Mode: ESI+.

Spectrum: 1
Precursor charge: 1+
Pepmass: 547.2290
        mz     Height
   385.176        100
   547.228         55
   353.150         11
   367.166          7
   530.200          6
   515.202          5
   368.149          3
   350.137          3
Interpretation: Composition C27H35N2O10+; not identified further. Retention time: 3.7 min.
Peaks:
  547.228 C27H35N2O10+ precursor
  515.202 C26H31N2O9+
  385.176 C21H25N2O5+
  367.166 C21H23N2O4+
  353.150 C20H21N2O4+

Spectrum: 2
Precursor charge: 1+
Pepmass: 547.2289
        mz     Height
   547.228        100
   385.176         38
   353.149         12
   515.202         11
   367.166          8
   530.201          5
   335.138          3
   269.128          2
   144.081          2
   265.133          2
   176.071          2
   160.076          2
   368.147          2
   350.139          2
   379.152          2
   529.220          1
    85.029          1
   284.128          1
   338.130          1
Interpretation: Ion C27H35N2O10+, likely [M+H]+ of C27H34N2O10; structure open. Retention time: 3.6 min.
Peaks:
  547.228 C27H35N2O10+ precursor
  530.201 C27H32NO10+
  515.202 C26H31N2O9+
  385.176 C21H25N2O5+
  367.166 C21H23N2O4+
  353.149 C20H21N2O4+
  350.139 C21H20NO4+
  265.133 C17H17N2O+
  176.071 C10H10NO2+
  160.076 C10H10NO+
  144.081 C10H10N+
Candidates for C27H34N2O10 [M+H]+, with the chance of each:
  C=CC1C(OC2OC(CO)C(O)C(O)C2O)OC=C(C(=O)OC)C1CC1NCCc2c1[nH]c1ccc(O)cc21 (0.21)
  none of these (0.79)

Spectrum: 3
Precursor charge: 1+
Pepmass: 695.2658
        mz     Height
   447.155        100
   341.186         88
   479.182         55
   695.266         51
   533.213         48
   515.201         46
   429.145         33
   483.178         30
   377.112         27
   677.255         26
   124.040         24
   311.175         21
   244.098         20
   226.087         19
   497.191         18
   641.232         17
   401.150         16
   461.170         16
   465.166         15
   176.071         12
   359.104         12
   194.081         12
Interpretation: Level 4: C31H37F3N6O9 | [M+H]+. Retention time: 3.7 min.
Peaks:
  695.266 C31H38F3N6O9+ precursor
  677.255 C31H36F3N6O8+
  641.232 C31H32F3N6O6+
  533.213 C25H28F3N6O4+
  447.155 C25H23N2O6+
  341.186 C20H25N2O3+
  311.175 C19H23N2O2+
  194.081 C10H12NO3+
  176.071 C10H10NO2+

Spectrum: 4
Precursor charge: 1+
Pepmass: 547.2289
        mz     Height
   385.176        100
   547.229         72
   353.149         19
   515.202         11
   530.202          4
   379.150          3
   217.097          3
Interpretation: Composition C27H35N2O10+; not identified further. Retention time: 3.7 min.
Peaks:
  547.229 C27H35N2O10+ precursor
  530.202 C27H32NO10+
  515.202 C26H31N2O9+
  385.176 C21H25N2O5+
  353.149 C20H21N2O4+

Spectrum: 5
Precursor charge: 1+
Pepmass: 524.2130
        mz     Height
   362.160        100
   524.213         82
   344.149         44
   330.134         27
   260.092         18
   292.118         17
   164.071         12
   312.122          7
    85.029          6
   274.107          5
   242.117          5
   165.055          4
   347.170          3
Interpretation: Composition C25H34NO11+; not identified further. Likely class: Prenol lipids. Retention time: 3.7 min.
Peaks:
  524.213 C25H34NO11+ precursor
  362.160 C19H24NO6+
  344.149 C19H22NO5+
  330.134 C18H20NO5+
  292.118 C15H18NO5+
  260.092 C14H14NO4+
  242.117 C15H16NO2+
  165.055 C9H9O3+
  164.071 C9H10NO2+
  85.029 C4H5O2+

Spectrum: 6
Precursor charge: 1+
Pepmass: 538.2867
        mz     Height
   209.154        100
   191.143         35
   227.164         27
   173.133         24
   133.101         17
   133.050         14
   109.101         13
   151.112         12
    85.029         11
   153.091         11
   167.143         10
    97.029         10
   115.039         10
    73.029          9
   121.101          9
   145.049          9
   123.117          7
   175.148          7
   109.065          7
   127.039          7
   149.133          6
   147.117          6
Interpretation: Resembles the [M+NH4]+ spectrum of a known compound (CC1CCC2(O1)C(C)(C)CC(OC1OC(COC3OCC(O)(CO)C3O)C(O)C(O)C1O)CC2(C)O, m/z 540.3015); the precursor differs by -H2. Ion C24H44NO12+, neutral C24H40O12. The scaffold is a hypothesis. Retention time: 3.8 min.
Peaks:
  227.164 C13H23O3+
  209.154 C13H21O2+
  191.143 C13H19O+
  175.148 C13H19+
  173.133 C13H17+
  153.091 C9H13O2+
  149.133 C11H17+
  145.049 C6H9O4+
  133.101 C10H13+
  133.050 C5H9O4+
  123.117 C9H15+
  121.101 C9H13+
  115.039 C5H7O3+
  109.101 C8H13+
  97.029 C5H5O2+
  85.029 C4H5O2+
  73.029 C3H5O2+

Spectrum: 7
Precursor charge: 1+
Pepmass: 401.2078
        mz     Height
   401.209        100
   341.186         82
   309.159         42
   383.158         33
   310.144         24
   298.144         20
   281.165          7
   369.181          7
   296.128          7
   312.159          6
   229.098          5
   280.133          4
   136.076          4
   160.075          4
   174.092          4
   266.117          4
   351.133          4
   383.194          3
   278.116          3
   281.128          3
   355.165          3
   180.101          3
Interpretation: Ion C22H29N2O5+, likely [M+H]+ of C22H28N2O5; structure open. Retention time: 3.8 min.
Peaks:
  401.209 C22H29N2O5+ precursor
  369.181 C21H25N2O4+
  341.186 C20H25N2O3+
  312.159 C19H22NO3+
  310.144 C19H20NO3+
  309.159 C19H21N2O2+
  298.144 C18H20NO3+
  296.128 C18H18NO3+
  281.165 C18H21N2O+
  281.128 C17H17N2O2+
  280.133 C18H18NO2+
  266.117 C17H16NO2+
  229.098 C13H13N2O2+
  174.092 C11H12NO+
  160.075 C10H10NO+
  136.076 C8H10NO+

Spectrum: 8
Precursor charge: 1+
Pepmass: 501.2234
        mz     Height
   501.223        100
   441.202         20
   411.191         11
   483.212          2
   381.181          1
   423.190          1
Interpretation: Ion C26H33N2O8+, likely [M+H]+ of C26H32N2O8; structure open. Retention time: 3.7 min.
Peaks:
  501.223 C26H33N2O8+ precursor
  483.212 C26H31N2O7+
  441.202 C24H29N2O6+
  411.191 C23H27N2O5+
  381.181 C22H25N2O4+

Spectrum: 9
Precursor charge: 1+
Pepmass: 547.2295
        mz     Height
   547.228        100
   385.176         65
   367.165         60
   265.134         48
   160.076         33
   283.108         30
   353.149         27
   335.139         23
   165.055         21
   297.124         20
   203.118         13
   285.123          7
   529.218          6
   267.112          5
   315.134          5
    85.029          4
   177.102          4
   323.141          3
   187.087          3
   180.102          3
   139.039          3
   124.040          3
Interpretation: Ion C27H35N2O10+, likely [M+H]+ of C27H34N2O10; structure open. Retention time: 3.8 min.
Peaks:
  547.228 C27H35N2O10+ precursor
  529.218 C27H33N2O9+
  385.176 C21H25N2O5+
  367.165 C21H23N2O4+
  353.149 C20H21N2O4+
  335.139 C20H19N2O3+
  315.134 C17H19N2O4+
  297.124 C17H17N2O3+
  285.123 C16H17N2O3+
  283.108 C16H15N2O3+
  267.112 C16H15N2O2+
  265.134 C17H17N2O+
  203.118 C12H15N2O+
  187.087 C11H11N2O+
  180.102 C10H14NO2+
  177.102 C10H13N2O+
  165.055 C9H9O3+
  160.076 C10H10NO+
  139.039 C7H7O3+
  124.040 C6H6NO2+
  85.029 C4H5O2+

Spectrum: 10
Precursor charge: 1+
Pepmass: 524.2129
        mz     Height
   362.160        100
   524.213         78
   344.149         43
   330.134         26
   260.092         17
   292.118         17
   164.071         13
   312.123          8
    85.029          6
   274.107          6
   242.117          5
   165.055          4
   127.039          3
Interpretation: Composition C25H34NO11+; not identified further. Retention time: 3.7 min.
Peaks:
  524.213 C25H34NO11+ precursor
  362.160 C19H24NO6+
  344.149 C19H22NO5+
  330.134 C18H20NO5+
  312.123 C18H18NO4+
  292.118 C15H18NO5+
  274.107 C15H16NO4+
  260.092 C14H14NO4+
  242.117 C15H16NO2+
  164.071 C9H10NO2+
  85.029 C4H5O2+

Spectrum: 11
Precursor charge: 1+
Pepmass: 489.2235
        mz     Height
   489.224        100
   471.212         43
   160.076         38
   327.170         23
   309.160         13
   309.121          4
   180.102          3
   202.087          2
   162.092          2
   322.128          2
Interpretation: Ion C25H33N2O8+, likely [M+H]+ of C25H32N2O8; structure open. Retention time: 3.6 min.
Peaks:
  489.224 C25H33N2O8+ precursor
  471.212 C25H31N2O7+
  327.170 C19H23N2O3+
  309.160 C19H21N2O2+
  202.087 C12H12NO2+
  180.102 C10H14NO2+
  162.092 C10H12NO+
  160.076 C10H10NO+
Candidates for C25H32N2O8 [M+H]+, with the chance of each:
  CC=C(CO)C1CC(=O)N2CCc3c([nH]c4ccc(OC5OC(CO)C(O)C(O)C5O)cc34)C2C1 (0.10)
  none of these (0.90)

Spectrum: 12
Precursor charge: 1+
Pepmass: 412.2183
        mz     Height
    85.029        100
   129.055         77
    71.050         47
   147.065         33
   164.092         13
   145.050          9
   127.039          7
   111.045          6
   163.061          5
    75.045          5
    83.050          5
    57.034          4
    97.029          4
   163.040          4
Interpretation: Ion C17H34NO10+, likely [M+NH4]+ of C17H30O10; structure open. Retention time: 3.8 min.
Peaks:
  164.092 C6H14NO4+
  163.061 C6H11O5+
  147.065 C6H11O4+
  145.050 C6H9O4+
  129.055 C6H9O3+
  127.039 C6H7O3+
  111.045 C6H7O2+
  85.029 C4H5O2+
  83.050 C5H7O+
  75.045 C3H7O2+
  71.050 C4H7O+
Candidates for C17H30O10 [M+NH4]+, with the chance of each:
  C=C(C)CCOC1OC(COC2OC(C)C(O)C(O)C2O)C(O)C(O)C1O (in silico) (0.11)
  C=CC(C)(C)OC1OC(COC2OC(C)C(O)C(O)C2O)C(O)C(O)C1O (0.06)
  C=C(C)CCOC1OC(CO)C(O)C(O)C1OC1OC(C)C(O)C(O)C1O (in silico) (0.04)
  none of these (0.79)

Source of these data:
Source: Hedera canariensis
Mass spectrometer: Orbitrap Fusion
Study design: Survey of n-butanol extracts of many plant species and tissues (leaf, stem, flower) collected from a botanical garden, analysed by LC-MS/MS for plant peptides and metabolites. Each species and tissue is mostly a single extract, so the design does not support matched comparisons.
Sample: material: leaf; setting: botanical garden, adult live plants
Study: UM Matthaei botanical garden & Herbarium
Keywords: Plant peptides
